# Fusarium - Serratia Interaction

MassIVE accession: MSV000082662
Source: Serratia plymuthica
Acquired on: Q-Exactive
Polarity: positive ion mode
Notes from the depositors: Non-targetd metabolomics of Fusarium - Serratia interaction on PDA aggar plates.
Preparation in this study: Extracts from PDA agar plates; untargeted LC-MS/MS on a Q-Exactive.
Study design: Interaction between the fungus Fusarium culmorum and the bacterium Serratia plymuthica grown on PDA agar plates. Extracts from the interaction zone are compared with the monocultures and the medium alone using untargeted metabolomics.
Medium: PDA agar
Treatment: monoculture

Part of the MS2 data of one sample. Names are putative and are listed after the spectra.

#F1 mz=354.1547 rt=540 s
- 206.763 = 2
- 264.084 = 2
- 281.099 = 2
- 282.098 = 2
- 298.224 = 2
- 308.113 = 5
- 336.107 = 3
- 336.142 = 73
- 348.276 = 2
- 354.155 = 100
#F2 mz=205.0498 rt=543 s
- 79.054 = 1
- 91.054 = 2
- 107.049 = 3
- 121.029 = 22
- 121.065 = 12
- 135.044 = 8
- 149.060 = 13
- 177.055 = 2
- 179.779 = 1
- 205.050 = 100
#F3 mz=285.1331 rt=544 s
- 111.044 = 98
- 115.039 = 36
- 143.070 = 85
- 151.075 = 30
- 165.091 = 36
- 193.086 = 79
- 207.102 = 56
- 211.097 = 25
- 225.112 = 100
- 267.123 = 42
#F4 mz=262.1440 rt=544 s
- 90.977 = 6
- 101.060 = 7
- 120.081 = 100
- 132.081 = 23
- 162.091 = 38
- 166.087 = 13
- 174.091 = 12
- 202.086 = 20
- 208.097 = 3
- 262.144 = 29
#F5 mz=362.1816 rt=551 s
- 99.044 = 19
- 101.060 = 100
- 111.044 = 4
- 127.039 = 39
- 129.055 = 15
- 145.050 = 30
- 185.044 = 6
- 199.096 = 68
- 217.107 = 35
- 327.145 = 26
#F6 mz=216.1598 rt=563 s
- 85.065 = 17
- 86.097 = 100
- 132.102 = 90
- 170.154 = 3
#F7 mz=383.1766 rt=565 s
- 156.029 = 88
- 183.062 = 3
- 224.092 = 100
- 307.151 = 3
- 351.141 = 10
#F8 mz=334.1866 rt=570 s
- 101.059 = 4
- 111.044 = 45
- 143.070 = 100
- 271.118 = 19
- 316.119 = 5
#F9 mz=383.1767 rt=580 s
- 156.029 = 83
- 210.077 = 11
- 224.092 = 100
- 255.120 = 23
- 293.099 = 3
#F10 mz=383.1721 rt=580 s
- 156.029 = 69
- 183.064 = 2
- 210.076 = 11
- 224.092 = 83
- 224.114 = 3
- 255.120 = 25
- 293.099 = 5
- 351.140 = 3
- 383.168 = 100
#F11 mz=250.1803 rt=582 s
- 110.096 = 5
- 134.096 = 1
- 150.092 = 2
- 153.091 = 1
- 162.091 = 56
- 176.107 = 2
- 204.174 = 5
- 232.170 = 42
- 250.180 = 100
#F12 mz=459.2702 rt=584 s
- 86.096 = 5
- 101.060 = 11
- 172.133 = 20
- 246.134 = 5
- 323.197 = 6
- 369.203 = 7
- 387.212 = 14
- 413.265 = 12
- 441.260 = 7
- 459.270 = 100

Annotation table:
F1 (354.1547): Not annotated.
F2 (205.0498): C11H9O4+; most likely C11H8O4 as [M+H]+. No structure assigned.
Peak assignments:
- 205.050 C11H9O4+ precursor
- 177.055 C10H9O3+ (CO lost)
- 149.060 C9H9O2+ (C2O2 lost)
- 135.044 C8H7O2+ (C3H2O2 lost)
- 121.065 C8H9O+ (C3O3 lost)
- 121.029 C7H5O2+ (C4H4O2 lost)
- 107.049 C7H7O+ (C4H2O3 lost)
- 91.054 C7H7+
Structure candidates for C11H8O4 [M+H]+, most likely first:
- 3-hydroxy-2-(4-hydroxyphenyl)pyran-4-one, O=c1ccoc(-c2ccc(O)cc2)c1O: 5%
- 6-[(E)-2-(furan-2-yl)ethenyl]-4-hydroxypyran-2-one, O=c1cc(O)cc(C=Cc2ccco2)o1: 5%
- other: 90%
F3 (285.1331): Ion formula C14H21O6+; adduct and structure open. (p = 0.99).
Peak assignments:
- 267.123 C14H19O5+ (H2O lost)
- 225.112 C12H17O4+ (C2H4O2 lost)
- 211.097 C11H15O4+ (C3H6O2 lost)
- 207.102 C12H15O3+ (C2H6O3 lost)
- 193.086 C11H13O3+ (C3H8O3 lost)
- 165.091 C10H13O2+
- 151.075 C9H11O2+
- 143.070 C7H11O3+
- 115.039 C5H7O3+
- 111.044 C6H7O2+
F4 (262.1440): C15H20NO3+; most likely C15H19NO3 as [M+H]+. No structure assigned. Likely class: Carboxylic acids and derivatives.
Peak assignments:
- 262.144 C15H20NO3+ precursor
- 202.086 C12H12NO2+ (C3H8O lost)
- 174.091 C11H12NO+ (C4H8O2 lost)
- 166.087 C9H12NO2+ (C6H8O lost)
- 162.091 C10H12NO+
- 132.081 C9H10N+
- 120.081 C8H10N+
- 101.060 C5H9O2+
F5 (362.1816): C16H28NO8+; most likely C16H24O8 as [M+NH4]+. No structure assigned. (p = 0.98).
Peak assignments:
- 327.145 C16H23O7+ (H2O + NH3 lost)
- 217.107 C10H17O5+
- 199.096 C10H15O4+
- 185.044 C8H9O5+
- 145.050 C6H9O4+
- 129.055 C6H9O3+
- 127.039 C6H7O3+
- 101.060 C5H9O2+
- 99.044 C5H7O2+
F6 (216.1598): C11H22NO3+; most likely C11H21NO3 as [M+H]+. No structure assigned. Likely class: Carboxylic acids and derivatives. (p = 1.00).
Peak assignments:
- 132.102 C6H14NO2+ (C5H8O lost)
- 86.097 C5H12N+
- 85.065 C5H9O+
Structure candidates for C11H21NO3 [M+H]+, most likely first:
- 4-methyl-2-(3-methylbutanoylamino)pentanoic acid, CC(C)CC(=O)NC(CC(C)C)C(=O)O (in silico): 5%
- 4-methyl-2-(2-methylbutanoylamino)pentanoic acid, CCC(C)C(=O)NC(CC(C)C)C(=O)O: 5%
- other: 90%
F7 (383.1766): Unknown.
F8 (334.1866): C15H28NO7+; most likely C15H24O7 as [M+NH4]+. No structure assigned. (p = 0.91).
Peak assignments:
- 271.118 C13H19O6+ (C2H9NO lost)
- 143.070 C7H11O3+
- 111.044 C6H7O2+
F9 (383.1767): Unassigned.
F10 (383.1721): Unknown.
F11 (250.1803): C15H24NO2+; most likely C15H23NO2 as [M+H]+. No structure assigned.
Peak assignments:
- 250.180 C15H24NO2+ precursor
- 232.170 C15H22NO+ (H2O lost)
- 204.174 C14H22N+ (CH2O2 lost)
- 162.091 C10H12NO+ (C5H12O lost)
- 110.096 C7H12N+
F12 (459.2702): Best ion formula, uncertain: C22H39N2O8+.
Peak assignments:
- 459.270 C22H39N2O8+ precursor
- 441.260 C22H37N2O7+ (H2O lost)
- 413.265 C21H37N2O6+ (CH2O2 lost)
- 387.212 C18H31N2O7+ (C4H8O lost)
- 369.203 C18H29N2O6+ (C4H10O2 lost)
- 323.197 C17H27N2O4+
- 246.134 C11H20NO5+
- 172.133 C9H18NO2+
- 101.060 C5H9O2+
- 86.096 C5H12N+
